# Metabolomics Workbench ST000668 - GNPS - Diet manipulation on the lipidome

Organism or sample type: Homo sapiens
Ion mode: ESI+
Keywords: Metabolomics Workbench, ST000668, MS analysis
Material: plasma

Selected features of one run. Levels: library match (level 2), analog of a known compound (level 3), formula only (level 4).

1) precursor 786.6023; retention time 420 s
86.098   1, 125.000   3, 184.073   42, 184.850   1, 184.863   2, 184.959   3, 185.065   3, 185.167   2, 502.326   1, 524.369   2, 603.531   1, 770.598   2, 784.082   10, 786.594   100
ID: Fragments are those of a phosphatidylcholine. Mass fits PC 36:2, C44H84NO8P, as [M+H]+.
Fragment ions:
- 786.594 C44H85NO8P+ (precursor)
- 524.369 C26H55NO7P+
- 184.073 C5H15NO4P+
- 125.000 C2H6O4P+

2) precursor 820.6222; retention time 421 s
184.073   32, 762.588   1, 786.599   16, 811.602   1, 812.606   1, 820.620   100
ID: Level 3: PC O-40:6 | C48H86NO7P | [M+H]+.
Fragment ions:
- 820.620 C48H87NO7P+ (precursor)
- 184.073 C5H15NO4P+

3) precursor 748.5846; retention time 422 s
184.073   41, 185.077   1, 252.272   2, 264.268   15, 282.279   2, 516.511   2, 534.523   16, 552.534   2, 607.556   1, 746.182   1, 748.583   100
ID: Level 3: PC 33:0 | C41H82NO8P | [M+H]+.
Fragment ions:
- 748.583 C41H83NO8P+ (precursor)
- 552.534 C35H70NO3+ (loss of C6H13O5P)
- 534.523 C35H68NO2+
- 516.511 C35H66NO+
- 282.279 C18H36NO+
- 264.268 C18H34N+
- 184.073 C5H15NO4P+

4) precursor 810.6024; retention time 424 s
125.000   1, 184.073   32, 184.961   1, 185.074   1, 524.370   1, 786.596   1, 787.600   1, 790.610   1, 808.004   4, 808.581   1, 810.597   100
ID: [M+H]+ of PC 38:4, C46H84NO8P (rule-based lipid annotation). Sum composition; the individual chains are not resolved.
Fragment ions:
- 810.597 C46H85NO8P+ (precursor)
- 184.073 C5H15NO4P+

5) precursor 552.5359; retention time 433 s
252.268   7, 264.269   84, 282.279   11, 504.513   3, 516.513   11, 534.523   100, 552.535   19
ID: Level 3: Cer 18:1;O2/17:0 | C35H69NO3 | [M+H]+.
Fragment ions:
- 552.535 C35H70NO3+ (precursor)
- 534.523 C35H68NO2+ (loss of H2O)
- 516.513 C35H66NO+ (loss of 2 H2O)
- 282.279 C18H36NO+
- 264.269 C18H34N+
- 252.268 C17H34N+

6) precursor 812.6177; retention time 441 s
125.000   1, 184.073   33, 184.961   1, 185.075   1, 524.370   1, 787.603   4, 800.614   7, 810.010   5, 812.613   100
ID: Lipid: PC 38:3 (C46H86NO8P, [M+H]+).
Fragment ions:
- 812.613 C46H87NO8P+ (precursor)
- 184.073 C5H15NO4P+

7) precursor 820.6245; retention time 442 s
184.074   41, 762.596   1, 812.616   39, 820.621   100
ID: [M+H]+ of PC O-40:6, C48H86NO7P (rule-based lipid annotation).
Fragment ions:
- 820.621 C48H87NO7P+ (precursor)
- 184.074 C5H15NO4P+

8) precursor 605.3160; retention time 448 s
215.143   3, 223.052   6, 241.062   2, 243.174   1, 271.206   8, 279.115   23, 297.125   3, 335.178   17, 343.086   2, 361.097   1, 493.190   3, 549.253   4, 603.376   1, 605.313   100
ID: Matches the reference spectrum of Bis (2,4-di-tert-butylphenyl) pentaerythritol diphosphite. Formula C33H50O6P2, ion [M+H]+, structure CC(C)(C)c1ccc(OP2OCC3(CO2)COP(Oc2ccc(C(C)(C)C)cc2C(C)(C)C)OC3)c(C(C)(C)C)c1.
Fragment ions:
- 605.313 C33H51O6P2+ (precursor)
- 335.178 C19H28O3P+
- 271.206 C19H27O+
- 243.174 C17H23O+
- 223.052 C11H12O3P+
- 215.143 C15H19O+

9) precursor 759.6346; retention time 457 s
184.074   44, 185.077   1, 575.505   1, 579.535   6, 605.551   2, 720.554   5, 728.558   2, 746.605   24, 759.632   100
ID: sphingomyelin; SM 38:1;O2; C43H87N2O6P; [M+H]+.
Fragment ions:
- 759.632 C43H88N2O6P+ (precursor)
- 184.074 C5H15NO4P+

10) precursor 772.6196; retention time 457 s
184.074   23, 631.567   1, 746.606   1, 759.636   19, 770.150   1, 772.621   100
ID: [M+H]+ of PC O-36:2, C44H86NO7P (rule-based lipid annotation).
Fragment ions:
- 772.621 C44H87NO7P+ (precursor)
- 746.606 C42H85NO7P+ (loss of C2H2)
- 184.074 C5H15NO4P+

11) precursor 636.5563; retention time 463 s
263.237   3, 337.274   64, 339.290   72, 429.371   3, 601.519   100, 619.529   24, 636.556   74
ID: Level 3: DG 18:1_18:2 | C39H70O5 | [M+NH4]+.
Fragment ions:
- 636.556 C39H74NO5+ (precursor)
- 619.529 C39H71O5+ (loss of NH3)
- 601.519 C39H69O4+ (loss of H2O + NH3)
- 339.290 C21H39O3+
- 337.274 C21H37O3+

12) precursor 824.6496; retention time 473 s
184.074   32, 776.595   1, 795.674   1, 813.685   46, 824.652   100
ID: Level 3: PC O-40:4 | C48H90NO7P | [M+H]+.
Fragment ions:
- 824.652 C48H91NO7P+ (precursor)
- 184.074 C5H15NO4P+

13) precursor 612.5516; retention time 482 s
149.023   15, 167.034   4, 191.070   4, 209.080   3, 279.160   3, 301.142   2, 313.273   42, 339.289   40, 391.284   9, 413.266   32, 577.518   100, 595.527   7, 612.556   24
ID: Fragments are those of a diacylglycerol. Mass fits DG 16:0_18:1, C37H70O5, as [M+NH4]+.
Fragment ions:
- 612.556 C37H74NO5+ (precursor)
- 595.527 C37H71O5+ (loss of NH3)
- 577.518 C37H69O4+ (loss of H2O + NH3)
- 339.289 C21H39O3+
- 313.273 C19H37O3+

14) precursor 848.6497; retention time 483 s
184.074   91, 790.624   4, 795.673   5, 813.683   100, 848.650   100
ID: [M+H]+ of PC O-42:6, C50H90NO7P (rule-based lipid annotation).
Fragment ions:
- 848.650 C50H91NO7P+ (precursor)
- 184.074 C5H15NO4P+

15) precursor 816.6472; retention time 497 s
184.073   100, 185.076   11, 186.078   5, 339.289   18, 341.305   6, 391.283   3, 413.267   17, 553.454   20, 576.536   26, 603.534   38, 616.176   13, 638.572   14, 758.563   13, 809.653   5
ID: Level 3: PC 38:1 | C46H90NO8P | [M+H]+. Only the total of carbons and double bonds is known.
Fragment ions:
- 638.572 C39H76NO5+ (loss of C7H15O3P)
- 603.534 C39H71O4+
- 576.536 C37H70NO3+
- 341.305 C21H41O3+
- 339.289 C21H39O3+
- 184.073 C5H15NO4P+

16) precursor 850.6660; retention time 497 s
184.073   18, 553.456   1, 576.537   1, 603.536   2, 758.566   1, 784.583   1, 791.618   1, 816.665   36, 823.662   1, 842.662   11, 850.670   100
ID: Level 3: PC O-42:5 | C50H92NO7P | [M+H]+.
Fragment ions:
- 850.670 C50H93NO7P+ (precursor)
- 603.536 C39H71O4+
- 184.073 C5H15NO4P+

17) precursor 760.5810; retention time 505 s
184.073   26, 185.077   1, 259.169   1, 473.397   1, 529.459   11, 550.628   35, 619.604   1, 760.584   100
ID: Lipid: PC 34:1 (C42H82NO8P, [M+H]+).
Fragment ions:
- 760.584 C42H83NO8P+ (precursor)
- 550.628 C38H80N+
- 259.169 C17H23O2+
- 184.073 C5H15NO4P+

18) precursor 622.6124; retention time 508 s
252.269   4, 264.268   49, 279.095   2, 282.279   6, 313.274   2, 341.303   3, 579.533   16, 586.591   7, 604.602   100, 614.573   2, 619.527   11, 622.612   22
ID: Cer 18:1;O2/22:0, C40H79NO3, [M+H]+; ceramide by its class-specific fragments.
Fragment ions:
- 622.612 C40H80NO3+ (precursor)
- 604.602 C40H78NO2+ (loss of H2O)
- 586.591 C40H76NO+ (loss of 2 H2O)
- 282.279 C18H36NO+
- 264.268 C18H34N+

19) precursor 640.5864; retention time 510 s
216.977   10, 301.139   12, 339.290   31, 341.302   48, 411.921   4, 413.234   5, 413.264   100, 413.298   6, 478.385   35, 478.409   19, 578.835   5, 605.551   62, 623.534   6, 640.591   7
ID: Fragments are those of a diacylglycerol. Mass fits DG 18:0_18:1, C39H74O5, as [M+NH4]+.
Fragment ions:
- 640.591 C39H78NO5+ (precursor)
- 605.551 C39H73O4+ (loss of H2O + NH3)
- 339.290 C21H39O3+

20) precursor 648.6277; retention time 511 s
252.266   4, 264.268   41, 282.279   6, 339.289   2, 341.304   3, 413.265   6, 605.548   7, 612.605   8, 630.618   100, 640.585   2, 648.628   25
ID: Lipid: Cer 18:1;O2/24:1 (C42H81NO3, [M+H]+).
Fragment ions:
- 648.628 C42H82NO3+ (precursor)
- 630.618 C42H80NO2+ (loss of H2O)
- 612.605 C42H78NO+ (loss of 2 H2O)
- 282.279 C18H36NO+
- 264.268 C18H34N+

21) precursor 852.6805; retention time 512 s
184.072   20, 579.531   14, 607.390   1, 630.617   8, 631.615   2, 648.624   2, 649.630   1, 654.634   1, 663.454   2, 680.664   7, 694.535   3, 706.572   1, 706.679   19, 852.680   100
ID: [M+H]+ of PC O-42:4, C50H94NO7P (rule-based lipid annotation).
Fragment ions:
- 852.680 C50H95NO7P+ (precursor)
- 706.572 C39H81NO7P+ (loss of C11H14)
- 649.630 C46H81O+
- 631.615 C39H84O3P+
- 630.617 C42H80NO2+
- 579.531 C37H71O4+
- 184.072 C5H15NO4P+

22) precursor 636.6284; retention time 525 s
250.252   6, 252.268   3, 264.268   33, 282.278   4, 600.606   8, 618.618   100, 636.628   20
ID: Fragments are those of a ceramide. Mass fits Cer 18:1;O2/23:0, C41H81NO3, as [M+H]+.
Fragment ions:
- 636.628 C41H82NO3+ (precursor)
- 618.618 C41H80NO2+ (loss of H2O)
- 600.606 C41H78NO+ (loss of 2 H2O)
- 282.278 C18H36NO+
- 264.268 C18H34N+
- 250.252 C17H32N+

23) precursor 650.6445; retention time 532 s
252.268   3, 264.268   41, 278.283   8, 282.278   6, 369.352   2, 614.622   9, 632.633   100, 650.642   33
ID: Cer 18:1;O2/24:0, C42H83NO3, [M+H]+; ceramide by its class-specific fragments. Double-bond positions are not determined.
Fragment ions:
- 650.642 C42H84NO3+ (precursor)
- 632.633 C42H82NO2+ (loss of H2O)
- 614.622 C42H80NO+ (loss of 2 H2O)
- 282.278 C18H36NO+
- 278.283 C19H36N+
- 264.268 C18H34N+

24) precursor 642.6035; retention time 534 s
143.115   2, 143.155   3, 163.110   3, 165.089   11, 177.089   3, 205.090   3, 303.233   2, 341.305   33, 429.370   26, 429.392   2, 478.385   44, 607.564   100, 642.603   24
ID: DG 18:0_18:0, C39H76O5, [M+NH4]+; diacylglycerol by its class-specific fragments. Branching and the place of the chain on the backbone are not determined.
Fragment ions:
- 642.603 C39H80NO5+ (precursor)
- 607.564 C39H75O4+ (loss of H2O + NH3)
- 341.305 C21H41O3+

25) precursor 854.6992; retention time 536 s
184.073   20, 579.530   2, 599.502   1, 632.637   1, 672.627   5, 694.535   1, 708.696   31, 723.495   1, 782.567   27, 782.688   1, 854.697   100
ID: ether phosphatidylcholine; PC O-42:3; C50H96NO7P; [M+H]+. Sum composition; the individual chains are not resolved.
Fragment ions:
- 854.697 C50H97NO7P+ (precursor)
- 672.627 C44H82NO3+ (loss of C6H15O4P)
- 184.073 C5H15NO4P+

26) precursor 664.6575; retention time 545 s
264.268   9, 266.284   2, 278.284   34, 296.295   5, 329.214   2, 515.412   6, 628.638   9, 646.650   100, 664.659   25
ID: Ion formula C43H86NO3+; adduct and structure open. (p = 1.00).
Fragment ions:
- 664.659 C43H86NO3+ (precursor)
- 646.650 C43H84NO2+ (loss of H2O)
- 628.638 C43H82NO+ (loss of 2 H2O)
- 296.295 C19H38NO+
- 278.284 C19H36N+
- 264.268 C18H34N+

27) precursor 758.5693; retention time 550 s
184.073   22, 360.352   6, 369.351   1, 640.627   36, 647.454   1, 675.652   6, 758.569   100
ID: [M+H]+ of PC 34:2, C42H80NO8P (rule-based lipid annotation).
Fragment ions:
- 758.569 C42H81NO8P+ (precursor)
- 184.073 C5H15NO4P+

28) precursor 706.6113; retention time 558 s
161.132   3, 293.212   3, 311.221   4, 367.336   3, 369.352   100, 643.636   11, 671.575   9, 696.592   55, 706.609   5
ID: Lipid CE 20:4;O (C47H76O3, [M+NH4]+); chains and positions are not fixed. (p = 0.92).
Fragment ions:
- 706.609 C47H80NO3+ (precursor)
- 671.575 C47H75O2+ (loss of H2O + NH3)
- 369.352 C27H45+

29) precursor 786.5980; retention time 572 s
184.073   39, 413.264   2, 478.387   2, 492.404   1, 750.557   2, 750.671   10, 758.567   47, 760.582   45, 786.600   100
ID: phosphatidylcholine; PC 36:2; C44H84NO8P; [M+H]+.
Fragment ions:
- 786.600 C44H85NO8P+ (precursor)
- 760.582 C42H83NO8P+ (loss of C2H2)
- 758.567 C42H81NO8P+ (loss of C2H4)
- 478.387 C29H52NO4+
- 184.073 C5H15NO4P+

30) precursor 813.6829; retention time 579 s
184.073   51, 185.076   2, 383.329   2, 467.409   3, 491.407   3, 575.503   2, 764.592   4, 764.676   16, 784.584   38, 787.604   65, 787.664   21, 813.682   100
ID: Fragments are those of a sphingomyelin. Mass fits SM 42:2;O2, C47H93N2O6P, as [M+H]+. Only the total of carbons and double bonds is known.
Fragment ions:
- 813.682 C47H94N2O6P+ (precursor)
- 787.664 C45H92N2O6P+ (loss of C2H2)
- 184.073 C5H15NO4P+

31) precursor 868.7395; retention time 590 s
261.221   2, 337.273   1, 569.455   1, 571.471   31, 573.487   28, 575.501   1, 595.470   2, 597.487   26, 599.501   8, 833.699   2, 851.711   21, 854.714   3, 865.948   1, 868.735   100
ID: Level 3: TG 52:6 | C55H94O6 | [M+NH4]+.
Fragment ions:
- 868.735 C55H98NO6+ (precursor)
- 851.711 C55H95O6+ (loss of NH3)
- 833.699 C55H93O5+ (loss of H2O + NH3)
- 599.501 C39H67O4+
- 597.487 C39H65O4+
- 595.470 C39H63O4+
- 573.487 C37H65O4+
- 571.471 C37H63O4+
- 569.455 C37H61O4+
- 261.221 C18H29O+

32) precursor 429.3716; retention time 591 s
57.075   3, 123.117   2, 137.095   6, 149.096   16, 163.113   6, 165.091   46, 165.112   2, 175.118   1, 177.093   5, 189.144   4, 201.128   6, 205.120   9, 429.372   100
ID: Ion formula C29H49O2+; adduct and structure open. (p = 0.98).
Fragment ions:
- 429.372 C29H49O2+ (precursor)
- 201.128 C14H17O+
- 165.091 C10H13O2+
- 149.096 C10H13O+
- 137.095 C9H13O+
- 123.117 C9H15+
Ranked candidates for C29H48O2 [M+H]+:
- Cc1c(C)c2c(c(C)c1O)CCC(C)(C=CCC(C)CCCC(C)CCCC(C)C)O2: 26%
- something else: 74%

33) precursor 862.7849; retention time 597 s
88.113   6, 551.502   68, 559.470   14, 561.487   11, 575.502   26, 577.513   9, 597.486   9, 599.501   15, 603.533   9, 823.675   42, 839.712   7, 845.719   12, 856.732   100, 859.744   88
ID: triacylglycerol; TG 51:2; C54H100O6; [M+NH4]+.
Fragment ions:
- 603.533 C39H71O4+
- 575.502 C37H67O4+
- 561.487 C36H65O4+
- 551.502 C35H67O4+
